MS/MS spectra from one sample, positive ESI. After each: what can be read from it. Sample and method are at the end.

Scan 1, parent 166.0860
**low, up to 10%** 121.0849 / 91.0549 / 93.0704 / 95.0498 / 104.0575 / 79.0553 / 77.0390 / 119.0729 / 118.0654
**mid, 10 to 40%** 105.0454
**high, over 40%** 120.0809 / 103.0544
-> Level 2: Phenylalanine | C9H11NO2 | [M+H]+ | c1ccc(CC(N)C(=O)O)cc1. Belongs to Organic acids and derivatives / Carboxylic acids and derivatives. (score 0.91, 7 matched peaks). Elutes at 0.5 min.
Peak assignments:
  91.0549 C7H7+ benzyl/tropylium
  93.0704 C7H9+ from *Cc1ccccc1
  95.0498 C6H7O+ (C3H5NO lost)
  103.0544 C8H7+ (CH5NO2 lost)
  118.0654 C8H8N+ (CH4O2 lost)
  120.0809 C8H10N+ phenylalanine immonium

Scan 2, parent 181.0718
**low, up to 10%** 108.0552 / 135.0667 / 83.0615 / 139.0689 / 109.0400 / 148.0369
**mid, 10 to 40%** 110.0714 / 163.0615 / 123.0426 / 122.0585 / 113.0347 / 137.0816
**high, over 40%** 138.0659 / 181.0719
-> Theobromine, C7H8N4O2, [M+H]+, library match (level 2). SMILES Cn1cnc2c1c(=O)[nH]c(=O)n2C. Class: Organoheterocyclic compounds > Imidazopyrimidines. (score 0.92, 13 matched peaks). Elutes at 0.7 min.
Peak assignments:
  108.0552 C5H6N3+ (C2H3NO2 lost)
  109.0400 C5H5N2O+ (C2H4N2O lost)
  110.0714 C5H8N3+ (C2HNO2 lost)
  113.0347 C4H5N2O2+ (C3H4N2 lost)
  122.0585 C5H6N4+•
  123.0426 C5H5N3O+•
  135.0667 C6H7N4+ (CH2O2 lost)
  137.0816 C6H9N4+ (CO2 lost)
  138.0659 C6H8N3O+ (HNCO lost)
  163.0615 C7H7N4O+ (H2O lost)
  181.0719 C7H9N4O2+ precursor

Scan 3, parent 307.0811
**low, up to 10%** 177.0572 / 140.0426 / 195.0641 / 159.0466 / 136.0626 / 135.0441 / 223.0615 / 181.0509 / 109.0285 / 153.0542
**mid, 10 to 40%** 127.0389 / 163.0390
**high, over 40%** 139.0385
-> Level 2: Epigallocatechin | C15H14O7 | [M+H]+ | Oc1cc(O)c2c(c1)OC(c1cc(O)c(O)c(O)c1)C(O)C2. (Phenylpropanoids and polyketides / Flavonoids). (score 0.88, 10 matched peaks). Elutes at 0.7 min.
Peak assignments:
  127.0389 C6H7O3+ from *c1cc(O)c(O)c(O)c1
  135.0441 C8H7O2+
  139.0385 C7H7O3+
  153.0542 C8H9O3+
  163.0390 C9H7O3+
  195.0641 C10H11O4+

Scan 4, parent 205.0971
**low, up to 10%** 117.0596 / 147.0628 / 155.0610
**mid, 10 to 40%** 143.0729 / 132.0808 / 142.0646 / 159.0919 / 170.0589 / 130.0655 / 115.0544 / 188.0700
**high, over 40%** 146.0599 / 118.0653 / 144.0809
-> Tryptophan, C11H12N2O2, [M+H]+, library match (level 2). SMILES NC(Cc1c[nH]c2ccccc12)C(=O)O. Compound class: Organoheterocyclic compounds > Indoles and derivatives. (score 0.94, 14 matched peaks). Elutes at 0.9 min.
Peak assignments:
  115.0544 C9H7+ (C2H6N2O2 lost)
  118.0653 C8H8N+ from *c1c[nH]c2ccccc12
  130.0655 C9H8N+ indolylmethyl (quinolinium)
  132.0808 C9H10N+ from *Cc1c[nH]c2ccccc12
  142.0646 C10H8N+ (CH5NO2 lost)
  143.0729 C10H9N+•
  144.0809 C10H10N+ (CH3NO2 lost)
  146.0599 C9H8NO+ (C2H5NO lost)
  159.0919 C10H11N2+ tryptophan immonium
  188.0700 C11H10NO2+ (NH3 lost)

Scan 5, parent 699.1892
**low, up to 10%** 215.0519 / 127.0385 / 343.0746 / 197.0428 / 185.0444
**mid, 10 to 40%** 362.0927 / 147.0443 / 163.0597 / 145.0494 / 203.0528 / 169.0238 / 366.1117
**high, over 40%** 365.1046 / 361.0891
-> Ion formula C32H36NaO16+; adduct and structure open. Elutes at 1.5 min.
Peak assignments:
  127.0385 C6H7O3+
  145.0494 C6H9O4+
  147.0443 C9H7O2+
  163.0597 C6H11O5+
  185.0444 C8H9O5+
  197.0428 C7H10NaO5+
  203.0528 C6H12NaO6+
  215.0519 C7H12NaO6+
  361.0891 C16H18NaO8+
  365.1046 C12H22NaO11+

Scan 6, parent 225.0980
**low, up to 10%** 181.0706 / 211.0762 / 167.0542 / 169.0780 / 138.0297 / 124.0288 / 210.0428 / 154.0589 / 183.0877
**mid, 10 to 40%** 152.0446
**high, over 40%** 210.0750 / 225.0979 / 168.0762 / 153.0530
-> C9H13N4O3+; most likely C9H12N4O3 as [M+H]+. No structure assigned. Class: Imidazopyrimidines. Elutes at 1.7 min.
Peak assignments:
  138.0297 C5H4N3O2+ (C4H9NO lost)
  152.0446 C6H6N3O2+ (C3H7NO lost)
  153.0530 C6H7N3O2+•
  168.0762 C7H10N3O2+ (C2H3NO lost)
  183.0877 C7H11N4O2+ (C2H2O lost)
  210.0750 C8H10N4O3+•
  225.0979 C9H13N4O3+ precursor
Candidates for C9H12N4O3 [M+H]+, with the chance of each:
  Theacrine, Cn1c(=O)c2c(n(C)c1=O)n(C)c(=O)n2C (0.30)
  8-methoxy-1,3,9-trimethylpurine-2,6-dione, COc1nc2c(=O)n(C)c(=O)n(C)c2n1C (0.14)
  8-methoxy-1,3,7-trimethylpurine-2,6-dione, COc1nc2c(c(=O)n(C)c(=O)n2C)n1C (0.10)
  6,8-dimethoxy-3,9-dimethylpurin-2-one, COc1nc(=O)n(C)c2c1nc(OC)n2C (0.04)
  none of these (0.42)

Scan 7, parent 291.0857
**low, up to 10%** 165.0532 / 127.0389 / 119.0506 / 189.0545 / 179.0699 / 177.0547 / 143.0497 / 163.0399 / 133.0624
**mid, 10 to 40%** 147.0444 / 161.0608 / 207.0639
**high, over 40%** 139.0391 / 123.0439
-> epicatechin, C15H14O6, [M+H]+, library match (level 2). SMILES Oc1cc(O)c2c(c1)OC(c1ccc(O)c(O)c1)C(O)C2 The spectrum does not separate it from 3`,4,4`,5,7-Pentahydroxyflavan (Oc1cc(O)c2c(c1)OC(c1ccc(O)c(O)c1)CC2O). (Phenylpropanoids and polyketides > Flavonoids). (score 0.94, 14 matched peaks). Elutes at 1.7 min.
Peak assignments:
  123.0439 C7H7O2+
  127.0389 C6H7O3+
  139.0391 C7H7O3+
  143.0497 C10H7O+
  147.0444 C9H7O2+
  177.0547 C10H9O3+
  179.0699 C10H11O3+
  189.0545 C11H9O3+

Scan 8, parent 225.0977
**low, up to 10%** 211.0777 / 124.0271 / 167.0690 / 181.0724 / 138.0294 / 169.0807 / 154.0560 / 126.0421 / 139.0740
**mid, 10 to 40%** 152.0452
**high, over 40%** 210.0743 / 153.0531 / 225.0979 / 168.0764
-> C9H13N4O3+; most likely C9H12N4O3 as [M+H]+. No structure assigned. Class: Imidazopyrimidines. Elutes at 1.7 min.
Peak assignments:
  138.0294 C5H4N3O2+ (C4H9NO lost)
  152.0452 C6H6N3O2+ (C3H7NO lost)
  153.0531 C6H7N3O2+•
  168.0764 C7H10N3O2+ (C2H3NO lost)
  181.0724 C7H9N4O2+ (C2H4O lost)
  210.0743 C8H10N4O3+•
  225.0979 C9H13N4O3+ precursor
Candidates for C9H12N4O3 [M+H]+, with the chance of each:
  Theacrine, Cn1c(=O)c2c(n(C)c1=O)n(C)c(=O)n2C (0.30)
  8-methoxy-1,3,9-trimethylpurine-2,6-dione, COc1nc2c(=O)n(C)c(=O)n(C)c2n1C (0.14)
  8-methoxy-1,3,7-trimethylpurine-2,6-dione, COc1nc2c(c(=O)n(C)c(=O)n2C)n1C (0.10)
  6,8-dimethoxy-3,9-dimethylpurin-2-one, COc1nc(=O)n(C)c2c1nc(OC)n2C (0.04)
  none of these (0.42)

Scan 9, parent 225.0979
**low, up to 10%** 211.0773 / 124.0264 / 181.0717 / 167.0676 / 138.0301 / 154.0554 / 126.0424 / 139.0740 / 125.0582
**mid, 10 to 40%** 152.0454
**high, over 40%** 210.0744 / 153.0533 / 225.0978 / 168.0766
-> C9H13N4O3+; most likely C9H12N4O3 as [M+H]+. No structure assigned. Class: Imidazopyrimidines. Elutes at 1.8 min.
Peak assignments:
  138.0301 C5H4N3O2+ (C4H9NO lost)
  152.0454 C6H6N3O2+ (C3H7NO lost)
  153.0533 C6H7N3O2+•
  168.0766 C7H10N3O2+ (C2H3NO lost)
  181.0717 C7H9N4O2+ (C2H4O lost)
  210.0744 C8H10N4O3+•
  225.0978 C9H13N4O3+ precursor
Candidates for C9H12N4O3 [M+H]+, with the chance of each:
  Theacrine, Cn1c(=O)c2c(n(C)c1=O)n(C)c(=O)n2C (0.30)
  8-methoxy-1,3,9-trimethylpurine-2,6-dione, COc1nc2c(=O)n(C)c(=O)n(C)c2n1C (0.14)
  8-methoxy-1,3,7-trimethylpurine-2,6-dione, COc1nc2c(c(=O)n(C)c(=O)n2C)n1C (0.10)
  6,8-dimethoxy-3,9-dimethylpurin-2-one, COc1nc(=O)n(C)c2c1nc(OC)n2C (0.04)
  none of these (0.42)

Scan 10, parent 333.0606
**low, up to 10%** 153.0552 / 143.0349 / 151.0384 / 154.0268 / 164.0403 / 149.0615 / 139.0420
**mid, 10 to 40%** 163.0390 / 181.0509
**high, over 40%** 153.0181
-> Ion formula C16H13O8+; adduct and structure open. Elutes at 1.8 min.
Peak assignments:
  151.0384 C8H7O3+
  153.0181 C7H5O4+
  153.0552 C8H9O3+
  163.0390 C9H7O3+

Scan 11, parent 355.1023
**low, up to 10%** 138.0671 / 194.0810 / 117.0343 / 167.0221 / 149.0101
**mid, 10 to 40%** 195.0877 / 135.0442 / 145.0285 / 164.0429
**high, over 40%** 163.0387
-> [M+H]+ of Chlorogenic Acid (C16H18O9); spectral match. O=C(C=Cc1ccc(O)c(O)c1)OC1CC(O)(C(=O)O)CC(O)C1O Alternative with the same formula: Cryptochlorogenic acid (O=C(C=Cc1ccc(O)c(O)c1)OC1C(O)CC(O)(C(=O)O)CC1O). Compound class: Organic oxygen compounds > Organooxygen compounds. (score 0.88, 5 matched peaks). Elutes at 2.2 min.
Peak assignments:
  117.0343 C8H5O+
  135.0442 C8H7O2+
  145.0285 C9H5O2+
  163.0387 C9H7O3+

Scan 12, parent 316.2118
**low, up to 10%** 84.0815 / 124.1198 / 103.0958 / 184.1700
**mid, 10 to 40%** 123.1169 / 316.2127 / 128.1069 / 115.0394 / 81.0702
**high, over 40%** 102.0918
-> C16H30NO5+; most likely C16H29NO5 as [M+H]+. No structure assigned. Class: Fatty Acyls. Elutes at 2.6 min.
Peak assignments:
  81.0702 C6H9+
  84.0815 C5H10N+
  102.0918 C5H12NO+
  115.0394 C5H7O3+
  123.1169 C9H15+
  128.1069 C7H14NO+
  316.2127 C16H30NO5+ precursor
Candidates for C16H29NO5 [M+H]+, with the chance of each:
  COC(=O)CCC(=O)OCCN1C(C)(C)CC(O)CC1(C)C (0.11)
  CC1(C)CC(OC(=O)CCCC(=O)O)CC(C)(C)N1CCO (in silico) (0.03)
  COC(=O)CCC(=O)OC1CC(C)(C)N(CCO)C(C)(C)C1 (in silico) (0.03)
  none of these (0.83)

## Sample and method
Source given for the study: food metagenome
Mass spectrometer: maXis
Extract: ethanol
Material: food and beverage
Method: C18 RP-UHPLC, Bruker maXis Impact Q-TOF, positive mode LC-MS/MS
Title: Global Foodomics dataset 3500
